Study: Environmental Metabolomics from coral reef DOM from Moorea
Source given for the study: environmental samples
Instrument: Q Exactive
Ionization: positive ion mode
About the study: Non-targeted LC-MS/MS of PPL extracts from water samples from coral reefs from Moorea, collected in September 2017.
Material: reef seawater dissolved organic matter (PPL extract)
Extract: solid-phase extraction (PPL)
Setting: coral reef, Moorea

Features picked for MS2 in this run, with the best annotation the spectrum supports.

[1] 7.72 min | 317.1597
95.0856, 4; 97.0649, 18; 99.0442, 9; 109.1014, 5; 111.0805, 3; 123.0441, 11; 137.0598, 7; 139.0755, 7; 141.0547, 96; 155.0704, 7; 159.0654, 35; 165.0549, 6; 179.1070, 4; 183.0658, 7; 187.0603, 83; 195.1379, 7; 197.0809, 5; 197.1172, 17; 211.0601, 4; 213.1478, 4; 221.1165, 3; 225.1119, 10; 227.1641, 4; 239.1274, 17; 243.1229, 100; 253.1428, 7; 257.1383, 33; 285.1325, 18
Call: The ion is C15H25O7+. (p = 0.99).
Annotated peaks: 97.0649: C6H9O+; 99.0442: C5H7O2+; 109.1014: C8H13+; 123.0441: C7H7O2+ (C8H18O5 lost); 137.0598: C8H9O2+ (C7H16O5 lost); 139.0755: C8H11O2+ (C7H14O5 lost); 141.0547: C7H9O3+ (C8H16O4 lost); 155.0704: C8H11O3+ (C7H14O4 lost); 159.0654: C7H11O4+ (C8H14O3 lost); 165.0549: C9H9O3+ (C6H16O4 lost); 179.1070: C11H15O2+ (C4H10O5 lost); 183.0658: C9H11O4+ (C6H14O3 lost); 187.0603: C8H11O5+ (C7H14O2 lost); 195.1379: C12H19O2+ (C3H6O5 lost); 197.0809: C10H13O4+ (C5H12O3 lost); 197.1172: C11H17O3+ (C4H8O4 lost); 225.1119: C12H17O4+ (C3H8O3 lost); 227.1641: C13H23O3+ (C2H2O4 lost); 239.1274: C13H19O4+ (C2H6O3 lost); 243.1229: C12H19O5+ (C3H6O2 lost); 253.1428: C14H21O4+ (CH2O2 + H2O lost); 257.1383: C13H21O5+ (C2H4O2 lost); 285.1325: C14H21O6+ (CH4O lost)

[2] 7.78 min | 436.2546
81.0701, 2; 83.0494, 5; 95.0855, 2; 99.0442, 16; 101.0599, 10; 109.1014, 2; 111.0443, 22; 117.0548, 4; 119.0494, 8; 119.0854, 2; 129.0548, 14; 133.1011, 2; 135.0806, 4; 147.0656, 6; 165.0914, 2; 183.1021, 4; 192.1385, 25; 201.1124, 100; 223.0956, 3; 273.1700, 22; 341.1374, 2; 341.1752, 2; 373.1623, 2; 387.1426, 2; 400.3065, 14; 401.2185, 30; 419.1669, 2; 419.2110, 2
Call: The ion is C20H38NO9+. (p = 0.99).
Annotated peaks: 83.0494: C5H7O+; 99.0442: C5H7O2+; 101.0599: C5H9O2+; 111.0443: C6H7O2+; 119.0494: C8H7O+; 129.0548: C6H9O3+; 147.0656: C6H11O4+; 192.1385: C12H18NO+; 201.1124: C10H17O4+; 273.1700: C14H25O5+ (C6H13NO4 lost); 401.2185: C20H33O8+ (H2O + NH3 lost)

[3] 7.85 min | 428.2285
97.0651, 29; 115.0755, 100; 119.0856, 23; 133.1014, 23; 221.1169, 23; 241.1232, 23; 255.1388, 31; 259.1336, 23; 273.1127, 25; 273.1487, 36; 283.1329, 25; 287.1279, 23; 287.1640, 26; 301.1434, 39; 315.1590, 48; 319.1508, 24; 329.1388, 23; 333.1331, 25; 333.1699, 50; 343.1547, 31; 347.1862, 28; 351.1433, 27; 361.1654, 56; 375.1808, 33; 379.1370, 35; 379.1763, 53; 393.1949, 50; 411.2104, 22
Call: Likely formula C21H30O8 ([M+NH4]+, ion C21H34NO8+). (p = 0.97).
Annotated peaks: 97.0651: C6H9O+; 115.0755: C6H11O2+; 119.0856: C9H11+; 133.1014: C10H13+; 221.1169: C13H17O3+; 283.1329: C18H19O3+ (C3H15NO5 lost); 287.1640: C18H23O3+ (C3H11NO5 lost); 301.1434: C18H21O4+ (C3H13NO4 lost); 315.1590: C19H23O4+ (C2H11NO4 lost); 329.1388: C19H21O5+ (C2H13NO3 lost); 333.1331: C18H21O6+ (C3H13NO2 lost); 333.1699: C19H25O5+ (C2H9NO3 lost); 343.1547: C20H23O5+ (CH11NO3 lost); 347.1862: C20H27O5+ (CH7NO3 lost); 351.1433: C18H23O7+ (C3H11NO lost); 361.1654: C20H25O6+ (CH9NO2 lost); 375.1808: C21H27O6+ (2 H2O + NH3 lost); 379.1763: C20H27O7+ (CH7NO lost)

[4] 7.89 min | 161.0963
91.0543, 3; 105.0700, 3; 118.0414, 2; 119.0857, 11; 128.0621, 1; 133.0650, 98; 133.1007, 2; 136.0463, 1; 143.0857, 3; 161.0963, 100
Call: The ion is C11H13O+. (p = 1.00).
Annotated peaks: 119.0857: C9H11+ (C2H2O lost); 133.0650: C9H9O+ (C2H4 lost); 161.0963: precursor

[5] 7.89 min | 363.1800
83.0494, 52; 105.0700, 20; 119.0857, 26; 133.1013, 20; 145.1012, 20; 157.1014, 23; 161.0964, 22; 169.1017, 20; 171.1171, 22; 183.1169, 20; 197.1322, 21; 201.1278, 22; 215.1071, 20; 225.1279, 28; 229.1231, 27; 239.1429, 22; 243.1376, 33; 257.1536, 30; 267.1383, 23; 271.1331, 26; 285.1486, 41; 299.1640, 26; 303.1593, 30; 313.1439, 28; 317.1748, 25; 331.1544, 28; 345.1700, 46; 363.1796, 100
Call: The ion is C20H27O6+. (p = 1.00).
Annotated peaks: 83.0494: C5H7O+; 105.0700: C8H9+; 119.0857: C9H11+; 133.1013: C10H13+; 145.1012: C11H13+; 157.1014: C12H13+; 161.0964: C11H13O+; 169.1017: C13H13+ (C7H14O6 lost); 171.1171: C13H15+ (C7H12O6 lost); 183.1169: C14H15+ (C6H12O6 lost); 197.1322: C15H17+ (C5H10O6 lost); 201.1278: C14H17O+ (C6H10O5 lost); 215.1071: C14H15O2+ (C6H12O4 lost); 225.1279: C16H17O+ (C4H10O5 lost); 229.1231: C15H17O2+ (C5H10O4 lost); 239.1429: C17H19O+ (C3H8O5 lost); 243.1376: C16H19O2+ (C4H8O4 lost); 257.1536: C17H21O2+ (C3H6O4 lost); 267.1383: C18H19O2+ (C2H8O4 lost); 271.1331: C17H19O3+ (C3H8O3 lost); 285.1486: C18H21O3+ (C2H6O3 lost); 299.1640: C19H23O3+ (CH2O2 + H2O lost); 303.1593: C18H23O4+ (C2H4O2 lost); 313.1439: C19H21O4+ (CH6O2 lost); 317.1748: C19H25O4+ (CH2O2 lost); 331.1544: C19H23O5+ (CH4O lost); 345.1700: C20H25O5+ (H2O lost); 363.1796: precursor

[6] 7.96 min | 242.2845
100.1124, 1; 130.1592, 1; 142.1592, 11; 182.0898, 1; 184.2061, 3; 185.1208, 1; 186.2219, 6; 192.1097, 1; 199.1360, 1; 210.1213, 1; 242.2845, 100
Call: Tetrabutylammonium, CCCC[N+](CCCC)(CCCC)CCCC; C16H36N, [M]+. No standard was run. (p = 0.95).
Possible structures for C16H36N [M]+ (probability): Tetrabutylammonium, CCCC[N+](CCCC)(CCCC)CCCC (0.95); none of these (0.05)
Annotated peaks: 100.1124: C6H14N+ (C10H22 lost); 130.1592: C8H20N+ (C8H16 lost); 142.1592: C9H20N+ (C7H16 lost); 184.2061: C12H26N+ (C4H10 lost); 186.2219: C12H28N+ (C4H8 lost); 242.2845: precursor

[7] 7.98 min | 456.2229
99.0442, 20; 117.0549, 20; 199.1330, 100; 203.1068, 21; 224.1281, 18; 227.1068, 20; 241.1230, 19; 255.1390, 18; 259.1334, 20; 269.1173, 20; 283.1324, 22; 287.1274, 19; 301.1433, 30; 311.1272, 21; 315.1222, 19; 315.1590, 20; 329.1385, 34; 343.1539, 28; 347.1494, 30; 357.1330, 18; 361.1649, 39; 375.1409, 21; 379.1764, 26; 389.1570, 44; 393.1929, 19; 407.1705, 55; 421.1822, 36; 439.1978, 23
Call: Likely formula C22H30O9 ([M+NH4]+, ion C22H34NO9+). (p = 0.98).
Annotated peaks: 99.0442: C5H7O2+; 117.0549: C5H9O3+; 199.1330: C11H19O3+; 203.1068: C13H15O2+; 224.1281: C12H18NO3+; 227.1068: C15H15O2+; 241.1230: C16H17O2+; 259.1334: C16H19O3+ (C6H15NO6 lost); 311.1272: C19H19O4+ (C3H15NO5 lost); 315.1590: C19H23O4+ (C3H11NO5 lost); 329.1385: C19H21O5+ (C3H13NO4 lost); 343.1539: C20H23O5+ (C2H11NO4 lost); 347.1494: C19H23O6+ (C3H11NO3 lost); 357.1330: C20H21O6+ (C2H13NO3 lost); 361.1649: C20H25O6+ (C2H9NO3 lost); 379.1764: C20H27O7+ (C2H7NO2 lost); 407.1705: C21H27O8+ (CH7NO lost); 439.1978: C22H31O9+ (NH3 lost)

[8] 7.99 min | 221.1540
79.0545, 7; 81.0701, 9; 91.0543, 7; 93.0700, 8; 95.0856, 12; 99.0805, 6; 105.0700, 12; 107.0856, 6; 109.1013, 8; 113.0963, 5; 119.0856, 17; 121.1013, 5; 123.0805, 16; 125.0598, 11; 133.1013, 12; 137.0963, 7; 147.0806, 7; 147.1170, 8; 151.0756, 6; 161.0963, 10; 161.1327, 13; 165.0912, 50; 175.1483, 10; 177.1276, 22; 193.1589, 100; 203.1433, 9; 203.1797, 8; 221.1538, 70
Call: The ion is C14H21O2+. (p = 1.00).
Annotated peaks: 79.0545: C6H7+ (C8H14O2 lost); 81.0701: C6H9+ (C8H12O2 lost); 91.0543: C7H7+ (C7H14O2 lost); 93.0700: C7H9+ (C7H12O2 lost); 95.0856: C7H11+ (C7H10O2 lost); 99.0805: C6H11O+ (C8H10O lost); 105.0700: C8H9+ (C6H12O2 lost); 107.0856: C8H11+ (C6H10O2 lost); 109.1013: C8H13+ (C6H8O2 lost); 113.0963: C7H13O+ (C7H8O lost); 119.0856: C9H11+ (C5H10O2 lost); 121.1013: C9H13+ (C5H8O2 lost); 123.0805: C8H11O+ (C6H10O lost); 125.0598: C7H9O2+ (C7H12 lost); 133.1013: C10H13+ (C4H8O2 lost); 137.0963: C9H13O+ (C5H8O lost); 147.0806: C10H11O+ (C4H10O lost); 147.1170: C11H15+ (C3H6O2 lost); 151.0756: C9H11O2+ (C5H10 lost); 161.0963: C11H13O+ (C3H8O lost); 161.1327: C12H17+ (C2H4O2 lost); 165.0912: C10H13O2+ (C4H8 lost); 175.1483: C13H19+ (CH2O2 lost); 177.1276: C12H17O+ (C2H4O lost); 193.1589: C13H21O+ (CO lost); 203.1433: C14H19O+ (H2O lost); 221.1538: precursor
